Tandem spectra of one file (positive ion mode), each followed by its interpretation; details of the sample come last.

{"title": "S1", "charge_state": "1+", "parent_mz": 283.2263, "mass_to_charge": [69.071,107.086,109.101,121.101,123.117,135.117,139.112,205.195,233.190,251.200], "int": [26,26,30,54,28,43,30,100,33,40], "assignment": ["","C8H11+","C8H13+","C9H13+","C9H15+","C10H15+","C9H15O+","C15H25+ (C2H6O3 lost)","C16H25O+ (CH6O2 lost)","C16H27O2+ (CH4O lost)"]}
Assignment: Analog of FA 15:1 methyl ester; mass difference +27.9949, +CO. Formula C17H30O3, [M+H]+. The formula is firmer than the structure. Elutes at 10.7 min.

{"title": "S2", "charge_state": "1+", "parent_mz": 570.4570, "mass_to_charge": [87.045,89.060,130.086,133.086,177.112,221.138,283.175,327.202,371.227,570.457], "int": [4,100,11,76,23,5,4,4,56,5], "assignment": ["","C4H9O2+","","C6H13O3+","C8H17O4+","C10H21O5+","C12H27O7+","","C16H35O9+","C29H64NO9+ (precursor)"]}
Assignment: Likely formula C29H60O9 ([M+NH4]+, ion C29H64NO9+). Estimated probability 0.94. Elutes at 11.0 min.
Structure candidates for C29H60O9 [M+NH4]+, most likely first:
  0.26 CCCCCCCCCCCC(C)OCCOCCOCCOCCOCCOCCOCCOCCO
  0.14 CCCCCCCCCCCCCOCCOCCOCCOCCOCCOCCOCCOCCO
  0.04 CCCCCCCCCCC(CC)OCCOCCOCCOCCOCCOCCOCCOCCO (in silico)
  0.03 CCCCCCC(CCCCCC)OCCOCCOCCOCCOCCOCCOCCOCCO (in silico)
  0.53 other

{"title": "S3", "charge_state": "1+", "parent_mz": 354.2997, "mass_to_charge": [81.070,107.086,125.096,151.112,161.132,170.118,203.128,220.966,277.216,309.242], "int": [7,9,7,13,8,7,18,6,100,47], "assignment": ["C6H9+","C8H11+","C8H13O+","C10H15O+","C12H17+","C9H16NO2+","","","C18H29O2+ (C3H11NO lost)","C19H33O3+ (C2H7N lost)"]}
Assignment: Composition C21H40NO3+; not identified further. Estimated probability 0.97. Elutes at 10.9 min.

{"title": "S4", "charge_state": "1+", "parent_mz": 324.2892, "mass_to_charge": [57.071,81.070,85.065,95.086,109.101,111.081,113.096,196.206,261.258,279.268], "int": [44,30,68,49,30,45,90,37,23,100], "assignment": ["C4H9+","C6H9+","C5H9O+","C7H11+","C8H13+","C7H11O+","C7H13O+","C13H26N+","C19H33+ (CH5NO2 lost)","C19H35O+ (CH3NO lost)"]}
Assignment: Composition C20H38NO2+; not identified further. Estimated probability 0.97. Elutes at 10.9 min.

{"title": "S5", "charge_state": "1+", "parent_mz": 319.2840, "mass_to_charge": [57.071,71.086,85.102,89.060,107.071,123.117,130.086,133.086,151.096,301.682], "int": [27,25,22,100,7,5,13,23,45,9], "assignment": ["C4H9+","C5H11+","C6H13+","","C4H11O3+","","","","C6H15O4+",""]}
Assignment: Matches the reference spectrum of Triethylene Glycol Monododecyl Ether. Formula C18H38O4, ion [M+H]+, structure C(CCC)CCCCCCCCOCCOCCOCCO. Branching and double-bond position are not determined by this spectrum. Elutes at 10.9 min.

{"title": "S6", "charge_state": "1+", "parent_mz": 163.0752, "mass_to_charge": [105.034,107.086,122.060,145.101,163.075], "int": [100,3,10,3,51], "assignment": ["C7H5O+ (C3H6O lost)","","","","C10H11O2+ (precursor)"]}
Assignment: Composition C10H11O2+; not identified further. Estimated probability 1.00. Elutes at 10.1 min.

{"title": "S7", "charge_state": "1+", "parent_mz": 546.3989, "mass_to_charge": [71.086,85.102,89.060,121.065,133.086,177.112,247.206,291.232,403.232,529.374], "int": [41,26,100,30,74,23,29,38,36,55], "assignment": ["C5H11+","C6H13+","","C8H9O+","","","C17H27O+","C19H31O2+","C20H35O8+","C29H53O8+ (NH3 lost)"]}
Assignment: Composition C29H56NO8+; not identified further. Likely class: Benzene and substituted derivatives. Estimated probability 1.00. Elutes at 10.5 min.

{"title": "S8", "charge_state": "1+", "parent_mz": 512.4150, "mass_to_charge": [71.086,89.060,130.086,133.086,177.112,221.138,239.148,283.175,327.201,512.413], "int": [5,100,8,81,22,4,4,5,74,5], "assignment": ["C5H11+","C4H9O2+","","C6H13O3+","C8H17O4+","C10H21O5+","C10H23O6+","C12H27O7+","C14H31O8+","C26H58NO8+ (precursor)"]}
Assignment: Composition C26H58NO8+; not identified further. Likely class: Organooxygen compounds. Estimated probability 0.99. Elutes at 10.7 min.

{"title": "S9", "charge_state": "1+", "parent_mz": 271.2264, "mass_to_charge": [69.071,81.070,83.086,95.086,97.102,109.101,113.096,217.195,235.205,271.226], "int": [35,32,33,40,38,26,24,32,20,100], "assignment": ["C5H9+","C6H9+","C6H11+","C7H11+","C7H13+","C8H13+","C7H13O+","","C16H27O+ (2 H2O lost)","C16H31O3+ (precursor)"]}
Assignment: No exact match. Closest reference: FA 16:1 ([M+H]+ 255.2319), shifted by +15.9949 (+O). Ion C16H31O3+, neutral C16H30O3. Suggests an extra oxygen (hydroxylated or oxidized form). The link is tentative. Elutes at 10.8 min.

{"title": "S10", "charge_state": "1+", "parent_mz": 472.3626, "mass_to_charge": [85.102,109.101,113.096,125.096,127.112,155.107,214.835,233.190,251.200,283.226], "int": [10,52,28,9,19,34,37,8,88,100], "assignment": ["C6H13+","C8H13+","C7H13O+","C8H13O+","C8H15O+","C9H15O2+","","C16H25O+","C16H27O2+","C17H31O3+"]}
Assignment: Likely formula C26H46O6 ([M+NH4]+, ion C26H50NO6+). Estimated probability 0.96. Elutes at 10.8 min.

{"title": "S11", "charge_state": "1+", "parent_mz": 708.4517, "mass_to_charge": [57.071,71.086,139.075,167.070,199.096,241.107,273.133,313.273,497.347,511.362], "int": [5,5,16,25,5,5,11,100,6,25], "assignment": ["C4H9+","C5H11+","C8H11O2+","C9H11O3+","C10H15O4+","C12H17O5+","C13H21O6+","C19H37O3+","C28H49O7+","C29H51O7+"]}
Assignment: Likely formula C35H62O13 ([M+NH4]+, ion C35H66NO13+). Estimated probability 0.97. Elutes at 11.0 min.

{"title": "S12", "charge_state": "1+", "parent_mz": 422.2894, "mass_to_charge": [57.071,69.071,71.086,83.086,109.101,127.112,149.023,217.052], "int": [6,4,13,4,38,100,45,14], "assignment": ["C4H9+","","C5H11+","C6H11+","C8H13+","C8H15O+","C8H5O3+",""]}
Assignment: Composition C24H40NO5+; not identified further. Estimated probability 0.94. Elutes at 11.0 min.

{"title": "S13", "charge_state": "1+", "parent_mz": 309.2418, "mass_to_charge": [67.055,69.071,71.086,81.070,95.086,99.081,109.101,215.964,277.216,309.242], "int": [42,33,34,46,49,32,34,87,100,94], "assignment": ["C5H7+","C5H9+","C5H11+","C6H9+","C7H11+","C6H11O+","C8H13+","","C18H29O2+ (CH4O lost)","C19H33O3+ (precursor)"]}
Assignment: Composition C19H33O3+; not identified further. Estimated probability 1.00. Elutes at 10.1 min.

{"title": "S14", "charge_state": "1+", "parent_mz": 370.2946, "mass_to_charge": [57.071,71.086,85.102,89.060,102.055,121.065,133.086,139.075,165.091,227.127], "int": [13,30,22,22,15,44,15,7,34,100], "assignment": ["C4H9+","C5H11+","C6H13+","","","C8H9O+","","C8H11O2+","C10H13O2+","C12H19O4+"]}
Assignment: Composition C21H40NO4+; not identified further. Likely class: Phenol ethers. Estimated probability 1.00. Elutes at 10.6 min.

{"title": "S15", "charge_state": "1+", "parent_mz": 271.2264, "mass_to_charge": [69.071,81.070,83.086,95.086,97.102,109.101,123.117,135.117,216.076,271.226], "int": [32,40,45,85,33,55,23,24,24,100], "assignment": ["C5H9+","C6H9+","C6H11+","C7H11+","C7H13+","C8H13+","C9H15+","C10H15+","","C16H31O3+ (precursor)"]}
Assignment: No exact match. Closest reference: FA 16:1 ([M+H]+ 255.2319), shifted by +15.9949 (+O). That gives C16H30O3 ([M+H]+). Likely change: an extra oxygen (hydroxylated or oxidized form). Treat the relationship as a lead only. Elutes at 10.1 min.

{"title": "S16", "charge_state": "1+", "parent_mz": 277.2159, "mass_to_charge": [67.055,79.055,81.070,93.070,107.086,135.117,149.132,151.112,161.132,277.216], "int": [9,10,12,23,14,10,10,9,9,100], "assignment": ["C5H7+","C6H7+","C6H9+","C7H9+","C8H11+","C10H15+","C11H17+","C10H15O+","C12H17+","C18H29O2+ (precursor)"]}
Assignment: Composition C18H29O2+; not identified further. Estimated probability 1.00. Elutes at 10.9 min.

{"title": "S17", "charge_state": "1+", "parent_mz": 206.1538, "mass_to_charge": [100.112,107.049,116.053,116.071,131.073,145.088,165.113,178.122,188.143,206.154], "int": [16,24,2,3,1,1,1,1,5,100], "assignment": ["C6H14N+","C7H7O+ (C6H13N lost)","","","","","","","C13H18N+ (H2O lost)","C13H20NO+ (precursor)"]}
Assignment: Likely formula C13H19NO ([M+H]+, ion C13H20NO+). Estimated probability 0.95. Elutes at 10.1 min.
Structure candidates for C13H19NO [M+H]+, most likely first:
  0.46 2-[(cyclohexylamino)methyl]phenol, Oc1ccccc1CNC1CCCCC1
  0.54 other

{"title": "S18", "charge_state": "1+", "parent_mz": 281.2108, "mass_to_charge": [69.071,81.070,95.086,109.101,121.101,133.101,137.096,203.179,231.174,249.185], "int": [40,34,48,40,26,45,63,81,51,100], "assignment": ["C5H9+","C6H9+","C7H11+","C8H13+","C9H13+","C10H13+","C9H13O+","C15H23+ (C2H6O3 lost)","C16H23O+ (CH6O2 lost)","C16H25O2+ (CH4O lost)"]}
Assignment: Composition C17H29O3+; not identified further. Estimated probability 1.00. Elutes at 10.5 min.

{"title": "S19", "charge_state": "1+", "parent_mz": 544.3831, "mass_to_charge": [95.086,97.102,125.096,141.091,203.128,227.128,251.200,259.154,325.237,509.347], "int": [19,15,25,23,17,22,19,39,26,100], "assignment": ["C7H11+","C7H13+","C8H13O+","C8H13O2+","C10H19O4+","C12H19O4+","C16H27O2+","C13H23O5+","C19H33O4+","C29H49O7+ (H2O + NH3 lost)"]}
Assignment: Likely formula C29H50O8 ([M+NH4]+, ion C29H54NO8+). Estimated probability 0.98. Elutes at 10.7 min.

{"title": "S20", "charge_state": "1+", "parent_mz": 357.2994, "mass_to_charge": [81.070,83.086,95.086,97.102,109.102,121.101,135.117,247.242,265.252,339.289], "int": [52,47,55,39,38,67,62,88,100,82], "assignment": ["C6H9+","C6H11+","C7H11+","C7H13+","C8H13+","C9H13+","C10H15+","C18H31+","C18H33O+ (C3H8O3 lost)","C21H39O3+ (H2O lost)"]}
Assignment: Lipid MG 18:1 (C21H40O4, [M+H]+), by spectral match. Double-bond position and branching are not determined. (monoacylglycerol). Elutes at 10.7 min.

{"title": "S21", "charge_state": "1+", "parent_mz": 327.2526, "mass_to_charge": [69.071,81.070,95.086,97.102,109.101,125.096,153.127,277.216,309.242,327.251], "int": [27,34,35,28,25,25,22,100,46,33], "assignment": ["C5H9+","C6H9+","C7H11+","C7H13+","C8H13+","C8H13O+","C10H17O+","C18H29O2+ (CH6O2 lost)","","C19H35O4+ (precursor)"]}
Assignment: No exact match. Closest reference: FA 18:1;O methyl ester ([M+H-H2O]+ 295.2632), shifted by +31.9898 (+O2). That gives C19H35O4+. Treat the relationship as a lead only. Elutes at 10.3 min.

{"title": "S22", "charge_state": "1+", "parent_mz": 556.4409, "mass_to_charge": [71.086,87.045,89.060,130.086,133.086,177.112,220.988,371.227,539.416,556.440], "int": [6,5,100,8,71,27,10,55,6,7], "assignment": ["C5H11+","C4H7O2+","C4H9O2+","","C6H13O3+","C8H17O4+","","C16H35O9+","C28H59O9+ (NH3 lost)","C28H62NO9+ (precursor)"]}
Assignment: Composition C28H62NO9+; not identified further. Likely class: Organooxygen compounds. Estimated probability 1.00. Elutes at 10.7 min.

{"title": "S23", "charge_state": "1+", "parent_mz": 376.2689, "mass_to_charge": [55.055,83.086,97.102,107.086,125.096,157.122,159.057,165.091,189.112,203.128], "int": [7,12,36,9,62,32,10,8,8,100], "assignment": ["C4H7+","C6H11+","C7H13+","C8H11+","C8H13O+","C9H17O2+","","C10H13O2+","C9H17O4+","C10H19O4+"]}
Assignment: Likely formula C19H34O6 ([M+NH4]+, ion C19H38NO6+). Estimated probability 0.94. Elutes at 10.5 min.
Structure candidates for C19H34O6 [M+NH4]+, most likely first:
  0.12 COC(=O)CCCCCCCC(=O)OCCCCCCCCC(=O)O (in silico)
  0.03 CCCCCCC(CC(=O)O)OC(=O)CCCCCCCCC(=O)O (in silico)
  0.03 O=C(O)CCCCCCCCOC(=O)CCCCCCCCC(=O)O (in silico)
  0.82 other

{"title": "S24", "charge_state": "1+", "parent_mz": 399.2502, "mass_to_charge": [55.055,57.071,83.086,98.985,101.097,143.010,199.073,219.020,299.161,399.251], "int": [21,51,29,13,35,15,100,8,64,31], "assignment": ["C4H7+","C4H9+ from *CCCC","C6H11+","H4O4P+","C6H13O+ from *CCOCCCC","C2H8O5P+","C6H16O5P+","","C12H28O6P+ from *OP(=O)(OCCOCCCC)OCCOCCCC","C18H40O7P+ (precursor)"]}
Assignment: [M+H]+ of C18H39O7P: Tri(butoxyethyl)phosphate, CCCCOCCOP(=O)(OCCOCCCC)OCCOCCCC. Likely class: Organic phosphoric acids and derivatives. Estimated probability 0.97. Elutes at 10.1 min.
Structure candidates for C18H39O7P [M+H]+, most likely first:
  0.97 Tri(butoxyethyl)phosphate, CCCCOCCOP(=O)(OCCOCCCC)OCCOCCCC
  0.03 other

{"title": "S25", "charge_state": "1+", "parent_mz": 307.2265, "mass_to_charge": [67.055,95.086,107.086,125.096,147.117,149.096,163.111,203.128,275.200,307.226], "int": [18,21,24,23,19,21,17,17,100,59], "assignment": ["C5H7+","C7H11+","C8H11+","C8H13O+","C11H15+","C10H13O+","C11H15O+","","C18H27O2+ (CH4O lost)","C19H31O3+ (precursor)"]}
Assignment: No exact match. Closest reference: FA 18:2;O3 ([M+H-2H2O]+ 293.2111), shifted by +14.0157 (+CH2). Ion formula C19H31O3+. Probably one more CH2 (methylated form or homolog); the site is not known. The scaffold is a hypothesis. Elutes at 10.7 min.

{"title": "S26", "charge_state": "1+", "parent_mz": 297.2417, "mass_to_charge": [57.071,67.055,81.070,95.086,109.101,123.117,127.112,155.143,169.122,279.232], "int": [22,27,46,48,41,27,15,10,100,71], "assignment": ["C4H9+","C5H7+","C6H9+","C7H11+","C8H13+","C9H15+","C8H15O+","C10H19O+","C10H17O2+","C18H31O2+ (H2O lost)"]}
Assignment: Composition C18H33O3+; not identified further. Estimated probability 1.00. Elutes at 10.5 min.

{"title": "S27", "charge_state": "1+", "parent_mz": 293.2470, "mass_to_charge": [67.055,81.070,95.086,107.086,109.102,123.117,135.117,137.132,261.221,293.246], "int": [48,83,82,22,37,29,16,23,19,100], "assignment": ["C5H7+","C6H9+","C7H11+","C8H11+","C8H13+","C9H15+","C10H15+","C10H17+","C18H29O+ (CH4O lost)","C19H33O2+ (precursor)"]}
Assignment: FA 18:3 methyl ester, C19H32O2, [M+H]+ (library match). Double-bond position and branching are not determined. (fatty acid ester). Elutes at 10.8 min.

{"title": "S28", "charge_state": "1+", "parent_mz": 277.2160, "mass_to_charge": [67.055,69.071,79.055,81.070,93.070,107.086,135.117,151.112,161.132,277.216], "int": [10,11,12,15,27,17,11,11,10,100], "assignment": ["C5H7+","C5H9+","C6H7+","C6H9+","C7H9+","C8H11+","C10H15+","C10H15O+","C12H17+","C18H29O2+ (precursor)"]}
Assignment: Composition C18H29O2+; not identified further. Estimated probability 1.00. Elutes at 10.3 min.

{"title": "S29", "charge_state": "1+", "parent_mz": 265.2523, "mass_to_charge": [69.071,81.070,83.086,95.086,97.102,109.102,121.101,135.117,247.242,265.252], "int": [14,23,19,22,18,17,22,21,26,100], "assignment": ["C5H9+","C6H9+","C6H11+","C7H11+","C7H13+","C8H13+","C9H13+","C10H15+","C18H31+ (H2O lost)","C18H33O+ (precursor)"]}
Assignment: Composition C18H33O+; not identified further. Likely class: Fatty Acyls. Estimated probability 1.00. Elutes at 10.7 min.

{"title": "S30", "charge_state": "1+", "parent_mz": 344.2793, "mass_to_charge": [67.055,81.070,109.101,127.112,141.127,220.957,249.221,277.216,295.227,309.242], "int": [30,29,100,67,50,29,68,73,55,58], "assignment": ["C5H7+","C6H9+","C8H13+","C8H15O+","C9H17O+","","C17H29O+ (C2H9NO3 lost)","","C18H31O3+ (CH7NO lost)","C19H33O3+ (H2O + NH3 lost)"]}
Assignment: Likely formula C19H34O4 ([M+NH4]+, ion C19H38NO4+). Estimated probability 0.91. Elutes at 10.5 min.

{"title": "S31", "charge_state": "1+", "parent_mz": 226.2163, "mass_to_charge": [69.071,83.086,95.086,97.102,109.102,111.117,135.117,191.179,209.190,226.216], "int": [35,19,16,18,13,13,16,38,30,100], "assignment": ["C5H9+","C6H11+","C7H11+","C7H13+","C8H13+","C8H15+","","C14H23+ (H2O + NH3 lost)","C14H25O+ (NH3 lost)","C14H28NO+ (precursor)"]}
Assignment: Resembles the [M+H]+ spectrum of FA 18:1 amide (m/z 282.2791); the precursor differs by -C4H8. That gives C14H27NO ([M+H]+). Likely change: C4H8 fewer (shorter chain). Treat the relationship as a lead only. Elutes at 10.1 min.

{"title": "S32", "charge_state": "1+", "parent_mz": 313.1429, "mass_to_charge": [91.055,149.023], "int": [100,41], "assignment": ["C7H7+","C8H5O3+"]}
Assignment: [M+H]+ of C19H20O4: Benzyl butyl phthalate, CCCCOC(=O)c1ccccc1C(=O)OCc1ccccc1, or an isomer much like it. Estimated probability 0.94. Elutes at 10.2 min.
Structure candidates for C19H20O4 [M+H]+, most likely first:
  0.94 Benzyl butyl phthalate, CCCCOC(=O)c1ccccc1C(=O)OCc1ccccc1
  0.06 other

{"title": "S33", "charge_state": "1+", "parent_mz": 322.2374, "mass_to_charge": [57.071,71.086,89.060,133.086,151.096,164.107,192.138,290.211,305.268,322.237], "int": [24,38,81,28,65,26,43,66,38,100], "assignment": ["C4H9+","C5H11+","","","","C10H14NO+","C12H18NO+","C18H28NO2+ (CH4O lost)","","C19H32NO3+ (precursor)"]}
Assignment: Likely formula C19H31NO3 ([M+H]+, ion C19H32NO3+). Likely class: Organooxygen compounds. Estimated probability 0.97. Elutes at 10.5 min.

{"title": "S34", "charge_state": "1+", "parent_mz": 350.2686, "mass_to_charge": [161.096,220.965,220.994,227.179,245.190,255.174,273.185,305.211], "int": [12,5,4,3,8,4,100,28], "assignment": ["C11H13O+","","","","C17H25O+","","C18H25O2+ (C3H11NO lost)","C19H29O3+ (C2H7N lost)"]}
Assignment: Composition C21H36NO3+; not identified further. Estimated probability 0.98. Elutes at 10.2 min.

{"title": "S35", "charge_state": "1+", "parent_mz": 546.3992, "mass_to_charge": [97.102,113.096,125.096,203.128,216.203,227.128,259.154,271.227,327.253,511.363], "int": [24,20,39,26,38,38,82,19,63,100], "assignment": ["C7H13+","C7H13O+","C8H13O+","C10H19O4+","","C12H19O4+","C13H23O5+","C16H31O3+","C19H35O4+","C29H51O7+ (H2O + NH3 lost)"]}
Assignment: Likely formula C29H52O8 ([M+NH4]+, ion C29H56NO8+). Estimated probability 0.98. Elutes at 10.9 min.

{"title": "S36", "charge_state": "1+", "parent_mz": 678.4416, "mass_to_charge": [81.070,83.086,97.102,125.096,171.102,189.112,227.127,245.138,311.258,481.352], "int": [7,8,14,23,5,34,68,73,100,81], "assignment": ["C6H9+","C6H11+","C7H13+","C8H13O+","C9H15O3+","C9H17O4+","C12H19O4+","C12H21O5+","C19H35O3+","C28H49O6+"]}
Assignment: Likely formula C34H60O12 ([M+NH4]+, ion C34H64NO12+). Estimated probability 0.96. Elutes at 10.6 min.

{"title": "S37", "charge_state": "1+", "parent_mz": 482.4046, "mass_to_charge": [71.086,89.060,130.086,133.086,177.112,195.123,239.149,283.175], "int": [3,100,8,66,21,4,4,89], "assignment": ["","","","","","","C10H23O6+","C12H27O7+"]}
Assignment: Likely formula C25H52O7 ([M+NH4]+, ion C25H56NO7+). Estimated probability 0.92. Elutes at 11.0 min.
Structure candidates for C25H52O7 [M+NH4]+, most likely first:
  0.28 CCCCCCCCCCCCCOCCOCCOCCOCCOCCOCCO
  0.06 CCCCCCCCCCCC(C)OCCOCCOCCOCCOCCOCCO (in silico)
  0.66 other

{"title": "S38", "charge_state": "1+", "parent_mz": 309.2418, "mass_to_charge": [67.055,71.086,81.070,93.070,95.086,99.081,107.086,151.112,277.216,309.242], "int": [16,15,20,18,16,18,17,37,100,19], "assignment": ["C5H7+","C5H11+","C6H9+","C7H9+","C7H11+","C6H11O+","C8H11+","C10H15O+","C18H29O2+ (CH4O lost)","C19H33O3+ (precursor)"]}
Assignment: Composition C19H33O3+; not identified further. Likely class: Fatty Acyls. Estimated probability 1.00. Elutes at 10.9 min.

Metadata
Species named by the depositors: Synechococcus and Environmental
MS platform: Q-Exactive HF
Preparation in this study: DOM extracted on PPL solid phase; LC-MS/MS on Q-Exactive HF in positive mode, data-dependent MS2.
Method: Q-Exactive HF, positive mode, MS2
Dataset: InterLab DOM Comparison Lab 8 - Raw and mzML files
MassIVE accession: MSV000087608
